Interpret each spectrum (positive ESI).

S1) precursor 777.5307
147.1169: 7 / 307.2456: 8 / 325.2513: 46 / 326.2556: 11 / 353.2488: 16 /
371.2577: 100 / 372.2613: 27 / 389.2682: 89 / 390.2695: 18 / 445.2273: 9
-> The ion is C48H73O8+. Confidence 1.00. Retention 310 s.
Annotated peaks: 389.2682 C24H37O4+; 371.2577 C24H35O3+; 353.2488 C24H33O2+; 325.2513 C23H33O+; 307.2456 C16H35O5+; 147.1169 C11H15+

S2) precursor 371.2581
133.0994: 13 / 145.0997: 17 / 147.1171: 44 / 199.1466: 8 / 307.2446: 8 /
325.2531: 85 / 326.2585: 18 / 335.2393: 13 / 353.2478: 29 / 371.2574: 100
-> The ion is C24H35O3+. May be an in-source fragment. Confidence 1.00. Retention 311 s.
Annotated peaks: 371.2574 C24H35O3+ (precursor); 353.2478 C24H33O2+ loss of H2O; 325.2531 C23H33O+ loss of CH2O2; 199.1466 C15H19+; 147.1171 C11H15+

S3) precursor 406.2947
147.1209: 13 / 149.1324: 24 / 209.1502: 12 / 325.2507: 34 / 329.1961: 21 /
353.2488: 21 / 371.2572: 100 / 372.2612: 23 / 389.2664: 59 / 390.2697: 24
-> C24H40NO4+; most likely C24H36O4 as [M+NH4]+. No structure assigned. Likely class: Steroids and steroid derivatives. Confidence 0.95. Retention 311 s.
Ranked candidates for C24H36O4 [M+NH4]+: 3,12-Diketocholanic acid, CC(CCC(=O)O)C1CCC2C3CCC4CC(=O)CCC4(C)C3CC(=O)C12C (40%); 3,7-Diketocholanic acid, CC(CCC(=O)O)C1CCC2C3C(=O)CC4CC(=O)CCC4(C)C3CCC12C (3%); something else (57%)
Annotated peaks: 389.2664 C24H37O4+ loss of NH3; 371.2572 C24H35O3+ loss of H2O + NH3; 353.2488 C24H33O2+ loss of 2 H2O + NH3; 325.2507 C23H33O+ loss of CH7NO3; 149.1324 C11H17+

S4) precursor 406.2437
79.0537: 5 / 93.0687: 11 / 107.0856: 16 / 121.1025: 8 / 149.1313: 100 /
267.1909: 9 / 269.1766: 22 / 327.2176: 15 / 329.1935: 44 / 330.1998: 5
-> The ion is C19H36NO8+. Confidence 0.99. Retention 315 s.
Annotated peaks: 329.1935 C17H29O6+ loss of C2H7NO2; 327.2176 C18H31O5+ loss of CH5NO3; 269.1766 C18H23NO+•; 149.1313 C11H17+; 107.0856 C8H11+; 93.0687 C7H9+; 79.0537 C6H7+

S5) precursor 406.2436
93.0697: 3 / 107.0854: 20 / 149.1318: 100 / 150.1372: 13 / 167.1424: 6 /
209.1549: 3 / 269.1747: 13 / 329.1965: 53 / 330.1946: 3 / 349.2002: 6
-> C19H36NO8+; most likely C19H32O8 as [M+NH4]+. No structure assigned. Likely class: Carboxylic acids and derivatives. Confidence 0.96. Retention 316 s.
Annotated peaks: 329.1965 C17H29O6+ loss of C2H7NO2; 269.1747 C15H25O4+; 167.1424 C11H19O+; 149.1318 C11H17+; 107.0854 C8H11+

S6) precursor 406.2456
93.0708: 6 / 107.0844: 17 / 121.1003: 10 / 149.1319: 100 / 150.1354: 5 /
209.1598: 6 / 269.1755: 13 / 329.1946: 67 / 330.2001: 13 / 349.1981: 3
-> C19H36NO8+; most likely C19H32O8 as [M+NH4]+. No structure assigned. Likely class: Carboxylic acids and derivatives. Confidence 0.97. Retention 317 s.
Annotated peaks: 329.1946 C17H29O6+ loss of C2H7NO2; 269.1755 C15H25O4+; 149.1319 C11H17+; 121.1003 C9H13+; 107.0844 C8H11+

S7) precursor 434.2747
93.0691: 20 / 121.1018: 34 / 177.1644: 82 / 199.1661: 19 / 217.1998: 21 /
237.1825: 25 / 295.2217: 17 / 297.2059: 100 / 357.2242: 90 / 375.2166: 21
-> C21H40NO8+; most likely C21H36O8 as [M+NH4]+. No structure assigned. Likely class: Carboxylic acids and derivatives. Confidence 0.95. Retention 344 s.
Ranked candidates for C21H36O8 [M+NH4]+: [7-acetyloxy-4,4-bis(3-acetyloxypropyl)heptyl] acetate, CC(=O)OCCCC(CCCOC(C)=O)(CCCOC(C)=O)CCCOC(C)=O (7%); [(2S,3S,4R)-2,3,4-triacetyloxytridecyl] acetate, CCCCCCCCCC(OC(C)=O)C(OC(C)=O)C(COC(C)=O)OC(C)=O (5%); something else (88%)
Annotated peaks: 357.2242 C19H33O6+ loss of C2H7NO2; 297.2059 C17H29O4+; 177.1644 C13H21+; 121.1018 C9H13+; 93.0691 C7H9+

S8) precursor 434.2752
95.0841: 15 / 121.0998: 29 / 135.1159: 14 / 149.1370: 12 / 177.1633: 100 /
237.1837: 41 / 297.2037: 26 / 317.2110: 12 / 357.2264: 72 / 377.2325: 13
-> C21H40NO8+; most likely C21H36O8 as [M+NH4]+. No structure assigned. Confidence 0.93. Retention 346 s.
Ranked candidates for C21H36O8 [M+NH4]+: [7-acetyloxy-4,4-bis(3-acetyloxypropyl)heptyl] acetate, CC(=O)OCCCC(CCCOC(C)=O)(CCCOC(C)=O)CCCOC(C)=O (7%); [(2S,3S,4R)-2,3,4-triacetyloxytridecyl] acetate, CCCCCCCCCC(OC(C)=O)C(OC(C)=O)C(COC(C)=O)OC(C)=O (5%); something else (88%)
Annotated peaks: 357.2264 C19H33O6+ loss of C2H7NO2; 317.2110 C20H29O3+; 297.2037 C17H29O4+; 237.1837 C15H25O2+; 177.1633 C13H21+; 135.1159 C10H15+

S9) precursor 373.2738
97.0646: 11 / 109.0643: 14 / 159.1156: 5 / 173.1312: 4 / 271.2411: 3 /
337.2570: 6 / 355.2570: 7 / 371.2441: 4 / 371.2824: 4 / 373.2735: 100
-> The ion is C24H37O3+. Likely class: Steroids and steroid derivatives. Confidence 0.99. Retention 359 s.
Annotated peaks: 373.2735 C24H37O3+ (precursor); 271.2411 C20H31+; 173.1312 C13H17+; 159.1156 C12H15+; 109.0643 C7H9O+; 97.0646 C6H9O+

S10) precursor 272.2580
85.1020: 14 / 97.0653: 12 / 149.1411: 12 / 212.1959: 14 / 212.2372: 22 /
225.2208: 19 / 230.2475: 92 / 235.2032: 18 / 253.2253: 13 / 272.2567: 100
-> The ion is C16H34NO2+. Confidence 0.94. Retention 361 s.
Ranked candidates for C16H33NO2 [M+H]+: N-dodecyl-N-(2-hydroxyethyl)acetamide, CCCCCCCCCCCCN(CCO)C(C)=O (11%); 2-(Dodecyldimethylammonio)acetate, CCCCCCCCCCCC[N+](C)(C)CC(=O)[O-] (7%); 12-(dimethylamino)dodecyl acetate, CC(=O)OCCCCCCCCCCCCN(C)C (5%); something else (77%)
Annotated peaks: 272.2567 C16H34NO2+ (precursor); 230.2475 C14H32NO+ loss of C2H2O; 225.2208 C15H29O+ loss of CH5NO; 212.2372 C14H30N+ loss of C2H4O2; 97.0653 C6H9O+; 85.1020 C6H13+

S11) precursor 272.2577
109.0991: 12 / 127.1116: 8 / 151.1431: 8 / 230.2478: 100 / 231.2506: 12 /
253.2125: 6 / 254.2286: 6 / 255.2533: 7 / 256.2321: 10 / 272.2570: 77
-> The ion is C16H34NO2+. Confidence 0.96. Retention 364 s.
Annotated peaks: 272.2570 C16H34NO2+ (precursor); 230.2478 C14H32NO+ loss of C2H2O; 127.1116 C8H15O+

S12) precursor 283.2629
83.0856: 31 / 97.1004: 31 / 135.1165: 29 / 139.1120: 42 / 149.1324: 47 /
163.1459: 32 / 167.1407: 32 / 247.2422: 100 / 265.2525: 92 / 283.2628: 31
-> The ion is C18H35O2+. Confidence 1.00. Retention 387 s.
Annotated peaks: 283.2628 C18H35O2+ (precursor); 265.2525 C18H33O+ loss of H2O; 247.2422 C18H31+ loss of 2 H2O; 149.1324 C11H17+; 139.1120 C9H15O+; 135.1165 C10H15+; 97.1004 C7H13+; 83.0856 C6H11+

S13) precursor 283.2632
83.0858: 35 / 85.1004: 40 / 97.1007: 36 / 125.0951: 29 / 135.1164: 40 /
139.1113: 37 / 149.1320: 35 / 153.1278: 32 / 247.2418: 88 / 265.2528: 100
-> The ion is C18H35O2+. Confidence 1.00. Retention 388 s.
Annotated peaks: 265.2528 C18H33O+ loss of H2O; 247.2418 C18H31+ loss of 2 H2O; 153.1278 C10H17O+; 149.1320 C11H17+; 139.1113 C9H15O+; 135.1164 C10H15+; 125.0951 C8H13O+; 97.1007 C7H13+; 85.1004 C6H13+; 83.0858 C6H11+

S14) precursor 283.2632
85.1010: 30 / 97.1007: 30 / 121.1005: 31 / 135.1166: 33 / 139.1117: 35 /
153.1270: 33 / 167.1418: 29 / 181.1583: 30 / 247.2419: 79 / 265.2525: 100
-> The ion is C18H35O2+. Confidence 1.00. Retention 390 s.
Annotated peaks: 265.2525 C18H33O+ loss of H2O; 247.2419 C18H31+ loss of 2 H2O; 181.1583 C12H21O+; 167.1418 C11H19O+; 153.1270 C10H17O+; 139.1117 C9H15O+; 135.1166 C10H15+; 121.1005 C9H13+; 97.1007 C7H13+; 85.1010 C6H13+

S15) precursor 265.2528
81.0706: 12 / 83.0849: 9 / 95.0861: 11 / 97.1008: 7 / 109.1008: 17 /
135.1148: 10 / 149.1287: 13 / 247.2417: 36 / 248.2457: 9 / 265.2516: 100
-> The ion is C18H33O+. Confidence 1.00. Retention 390 s.
Annotated peaks: 265.2516 C18H33O+ (precursor); 247.2417 C18H31+ loss of H2O; 109.1008 C8H13+; 97.1008 C7H13+; 95.0861 C7H11+; 83.0849 C6H11+; 81.0706 C6H9+

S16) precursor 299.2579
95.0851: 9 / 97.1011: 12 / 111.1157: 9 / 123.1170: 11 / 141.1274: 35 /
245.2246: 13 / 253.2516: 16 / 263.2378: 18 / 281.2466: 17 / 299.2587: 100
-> The ion is C18H35O3+. Confidence 1.00. Retention 398 s.
Annotated peaks: 299.2587 C18H35O3+ (precursor); 281.2466 C18H33O2+ loss of H2O; 263.2378 C18H31O+ loss of 2 H2O; 253.2516 C17H33O+ loss of CH2O2; 245.2246 C18H29+ loss of 3 H2O; 141.1274 C9H17O+; 123.1170 C9H15+; 111.1157 C8H15+; 97.1011 C7H13+; 95.0851 C7H11+

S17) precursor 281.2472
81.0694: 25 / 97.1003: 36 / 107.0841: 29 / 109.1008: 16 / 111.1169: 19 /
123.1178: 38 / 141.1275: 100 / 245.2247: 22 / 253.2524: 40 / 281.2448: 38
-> The ion is C18H33O2+. Confidence 1.00. Retention 399 s.
Annotated peaks: 281.2448 C18H33O2+ (precursor); 253.2524 C17H33O+ loss of CO; 245.2247 C18H29+ loss of 2 H2O; 141.1275 C9H17O+; 111.1169 C8H15+; 109.1008 C8H13+; 97.1003 C7H13+; 81.0694 C6H9+

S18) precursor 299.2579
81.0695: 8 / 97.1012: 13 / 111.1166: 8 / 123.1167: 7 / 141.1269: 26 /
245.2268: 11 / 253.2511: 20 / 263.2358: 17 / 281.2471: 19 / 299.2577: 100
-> C18H35O3+; most likely C18H34O3 as [M+H]+. No structure assigned. Likely class: Fatty Acyls. Confidence 0.89. Retention 400 s.
Ranked candidates for C18H34O3 [M+H]+: 10-Oxooctadecanoic acid, CCCCCCCCC(=O)CCCCCCCCC(=O)O (26%); FA 18:1+1O, CCCCCCCCC1OC1CCCCCCCC(=O)O (5%); something else (69%)
Annotated peaks: 299.2577 C18H35O3+ (precursor); 281.2471 C18H33O2+ loss of H2O; 263.2358 C18H31O+ loss of 2 H2O; 253.2511 C17H33O+ loss of CH2O2; 245.2268 C18H29+ loss of 3 H2O; 141.1269 C9H17O+; 123.1167 C9H15+; 111.1166 C8H15+; 97.1012 C7H13+; 81.0695 C6H9+

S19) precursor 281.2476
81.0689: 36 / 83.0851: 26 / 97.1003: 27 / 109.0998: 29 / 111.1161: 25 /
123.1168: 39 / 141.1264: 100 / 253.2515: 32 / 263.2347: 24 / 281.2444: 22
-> The ion is C18H33O2+. Confidence 1.00. Retention 400 s.
Annotated peaks: 281.2444 C18H33O2+ (precursor); 253.2515 C17H33O+ loss of CO; 141.1264 C9H17O+; 123.1168 C9H15+; 111.1161 C8H15+; 97.1003 C7H13+; 83.0851 C6H11+; 81.0689 C6H9+

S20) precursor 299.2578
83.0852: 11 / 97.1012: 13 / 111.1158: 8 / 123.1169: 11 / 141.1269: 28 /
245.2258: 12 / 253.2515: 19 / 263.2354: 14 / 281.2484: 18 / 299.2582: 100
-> The ion is C18H35O3+. Confidence 1.00. Retention 400 s.
Annotated peaks: 299.2582 C18H35O3+ (precursor); 281.2484 C18H33O2+ loss of H2O; 263.2354 C18H31O+ loss of 2 H2O; 253.2515 C17H33O+ loss of CH2O2; 245.2258 C18H29+ loss of 3 H2O; 141.1269 C9H17O+; 123.1169 C9H15+; 111.1158 C8H15+; 97.1012 C7H13+; 83.0852 C6H11+

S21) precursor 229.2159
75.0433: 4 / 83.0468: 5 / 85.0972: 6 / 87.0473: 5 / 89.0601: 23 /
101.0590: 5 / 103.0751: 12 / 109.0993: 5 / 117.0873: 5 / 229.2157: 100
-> C14H29O2+; most likely C14H28O2 as [M+H]+. No structure assigned. Likely class: Fatty Acyls. Confidence 0.97. Retention 421 s.
Ranked candidates for C14H28O2 [M+H]+: Myristic acid, CCCCCCCCCCCCCC(=O)O (30%); Ethyl dodecanoate, CCCCCCCCCCCC(=O)OCC (12%); 7,11-dimethyldodecanoic acid, CC(C)CCCC(C)CCCCCC(=O)O (6%); something else (52%)
Annotated peaks: 229.2157 C14H29O2+ (precursor); 103.0751 C5H11O2+; 101.0590 C5H9O2+; 75.0433 C3H7O2+

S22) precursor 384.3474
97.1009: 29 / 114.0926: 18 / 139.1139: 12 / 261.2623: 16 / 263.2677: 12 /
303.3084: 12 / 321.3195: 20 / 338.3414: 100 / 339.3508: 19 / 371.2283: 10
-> The ion is C23H46NO3+. Confidence 1.00. Retention 462 s.
Annotated peaks: 338.3414 C22H44NO+ loss of CH2O2; 97.1009 C7H13+

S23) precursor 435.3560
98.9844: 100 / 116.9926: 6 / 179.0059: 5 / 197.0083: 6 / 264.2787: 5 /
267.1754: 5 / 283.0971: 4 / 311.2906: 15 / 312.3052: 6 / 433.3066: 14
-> No annotation. Retention 498 s.

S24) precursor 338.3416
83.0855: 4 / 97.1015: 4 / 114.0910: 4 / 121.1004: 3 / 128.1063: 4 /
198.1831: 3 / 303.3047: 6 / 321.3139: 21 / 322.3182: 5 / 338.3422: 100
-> C22H44NO+; most likely C22H43NO as [M+H]+. No structure assigned. Confidence 0.96. Retention 503 s.
Annotated peaks: 338.3422 C22H44NO+ (precursor); 321.3139 C22H41O+ loss of NH3; 303.3047 C22H39+ loss of H2O + NH3; 128.1063 C7H14NO+; 121.1004 C9H13+; 114.0910 C6H12NO+; 97.1015 C7H13+; 83.0855 C6H11+

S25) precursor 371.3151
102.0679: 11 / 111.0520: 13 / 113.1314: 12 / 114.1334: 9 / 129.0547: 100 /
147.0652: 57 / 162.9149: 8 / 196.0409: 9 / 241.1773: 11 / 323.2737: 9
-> The ion is C22H43O4+. Confidence 0.99. Retention 504 s.
Annotated peaks: 147.0652 C6H11O4+; 129.0547 C6H9O3+; 113.1314 C8H17+

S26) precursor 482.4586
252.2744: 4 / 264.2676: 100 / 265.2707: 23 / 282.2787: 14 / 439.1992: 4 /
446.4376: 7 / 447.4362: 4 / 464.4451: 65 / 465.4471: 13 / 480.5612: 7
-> Fragments are those of a ceramide. Mass fits Cer 18:1;O2/12:0, C30H59NO3, as [M+H]+. Retention 530 s.
Annotated peaks: 464.4451 C30H58NO2+ loss of H2O; 446.4376 C30H56NO+ loss of 2 H2O; 282.2787 C18H36NO+; 264.2676 C18H34N+

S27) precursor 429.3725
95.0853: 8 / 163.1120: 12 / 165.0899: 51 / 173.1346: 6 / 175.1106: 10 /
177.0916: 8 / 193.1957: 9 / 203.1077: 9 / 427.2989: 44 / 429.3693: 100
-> The ion is C29H49O2+. Confidence 0.98. Retention 549 s.
Annotated peaks: 429.3693 C29H49O2+ (precursor); 193.1957 C14H25+; 177.0916 C11H13O2+; 175.1106 C12H15O+; 165.0899 C10H13O2+; 163.1120 C11H15O+; 95.0853 C7H11+

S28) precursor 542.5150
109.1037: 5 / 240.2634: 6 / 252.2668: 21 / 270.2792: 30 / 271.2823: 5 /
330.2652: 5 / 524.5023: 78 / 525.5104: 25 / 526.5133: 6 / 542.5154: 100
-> C33H68NO4+; most likely C33H67NO4 as [M+H]+. No structure assigned. Confidence 0.96. Retention 566 s.
Annotated peaks: 542.5154 C33H68NO4+ (precursor); 524.5023 C33H66NO3+ loss of H2O; 330.2652 C18H36NO4+; 270.2792 C17H36NO+; 252.2668 C17H34N+

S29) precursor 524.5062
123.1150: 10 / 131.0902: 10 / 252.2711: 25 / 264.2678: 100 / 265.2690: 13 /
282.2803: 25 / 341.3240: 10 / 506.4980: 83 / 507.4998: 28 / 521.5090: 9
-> Level 3: Cer 18:1;O2/15:0 | C33H65NO3 | [M+H]+. Retention 571 s.
Annotated peaks: 282.2803 C18H36NO+; 264.2678 C18H34N+

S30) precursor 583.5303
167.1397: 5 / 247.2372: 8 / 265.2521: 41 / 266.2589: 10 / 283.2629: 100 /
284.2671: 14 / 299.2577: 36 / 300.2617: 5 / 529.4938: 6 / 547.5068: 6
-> The ion is C36H71O5+. Likely class: Fatty Acyls. Confidence 0.99. Retention 575 s.
Annotated peaks: 547.5068 C36H67O3+ loss of 2 H2O; 529.4938 C36H65O2+ loss of 3 H2O; 299.2577 C18H35O3+; 283.2629 C18H35O2+; 265.2521 C18H33O+

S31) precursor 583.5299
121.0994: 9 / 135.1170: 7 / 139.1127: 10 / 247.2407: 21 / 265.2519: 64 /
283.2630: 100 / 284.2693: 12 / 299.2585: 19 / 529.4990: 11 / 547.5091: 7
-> C36H71O5+; most likely C36H70O5 as [M+H]+. No structure assigned. Confidence 0.94. Retention 577 s.
Ranked candidates for C36H70O5 [M+H]+: 12-(12-hydroxyoctadecanoyloxy)octadecanoic acid, CCCCCCC(O)CCCCCCCCCCC(=O)OC(CCCCCC)CCCCCCCCCCC(=O)O (13%); 12-(7-hydroxyoctadecanoyloxy)octadecanoic acid, CCCCCCCCCCCC(O)CCCCCC(=O)OC(CCCCCC)CCCCCCCCCCC(=O)O (6%); something else (81%)
Annotated peaks: 547.5091 C36H67O3+ loss of 2 H2O; 529.4990 C36H65O2+ loss of 3 H2O; 299.2585 C18H35O3+; 283.2630 C18H35O2+; 265.2519 C18H33O+; 247.2407 C18H31+; 135.1170 C10H15+

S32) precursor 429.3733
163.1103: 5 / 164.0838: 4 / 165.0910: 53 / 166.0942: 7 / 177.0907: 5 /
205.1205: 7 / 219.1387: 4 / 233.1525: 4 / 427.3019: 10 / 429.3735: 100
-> The ion is C29H49O2+. Confidence 0.99. Retention 583 s.
Annotated peaks: 429.3735 C29H49O2+ (precursor); 233.1525 C15H21O2+; 219.1387 C14H19O2+; 177.0907 C11H13O2+; 165.0910 C10H13O2+

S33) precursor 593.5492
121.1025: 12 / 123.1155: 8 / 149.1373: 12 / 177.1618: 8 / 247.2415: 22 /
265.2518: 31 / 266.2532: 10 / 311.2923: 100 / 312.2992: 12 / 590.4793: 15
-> The ion is C38H73O4+. Confidence 0.93. Retention 585 s.
Annotated peaks: 311.2923 C20H39O2+; 265.2518 C18H33O+; 247.2415 C18H31+

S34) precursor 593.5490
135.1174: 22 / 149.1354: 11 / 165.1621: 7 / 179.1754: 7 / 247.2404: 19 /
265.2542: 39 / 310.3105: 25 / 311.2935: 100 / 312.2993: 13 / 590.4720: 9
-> The ion is C38H73O4+. Likely class: Fatty Acyls. Confidence 0.95. Retention 586 s.
Annotated peaks: 311.2935 C20H39O2+; 247.2404 C18H31+; 135.1174 C10H15+

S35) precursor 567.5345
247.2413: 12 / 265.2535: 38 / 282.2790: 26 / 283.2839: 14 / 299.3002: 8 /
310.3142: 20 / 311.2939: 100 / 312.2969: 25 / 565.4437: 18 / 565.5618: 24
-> The ion is C36H71O4+. Confidence 0.99. Retention 590 s.
Annotated peaks: 311.2939 C20H39O2+; 265.2535 C18H33O+; 247.2413 C18H31+

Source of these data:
Organism: Homo sapiens
MS platform: maXis impact HD
Preparation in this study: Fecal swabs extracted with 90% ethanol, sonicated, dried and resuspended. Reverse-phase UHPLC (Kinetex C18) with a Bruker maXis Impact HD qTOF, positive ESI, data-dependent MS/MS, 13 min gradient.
Material: stool (fecal swab)
Method: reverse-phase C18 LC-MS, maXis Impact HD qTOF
Extract: 90% ethanol-water
Dataset: American Gut Phase 1 - Metabolomics
MassIVE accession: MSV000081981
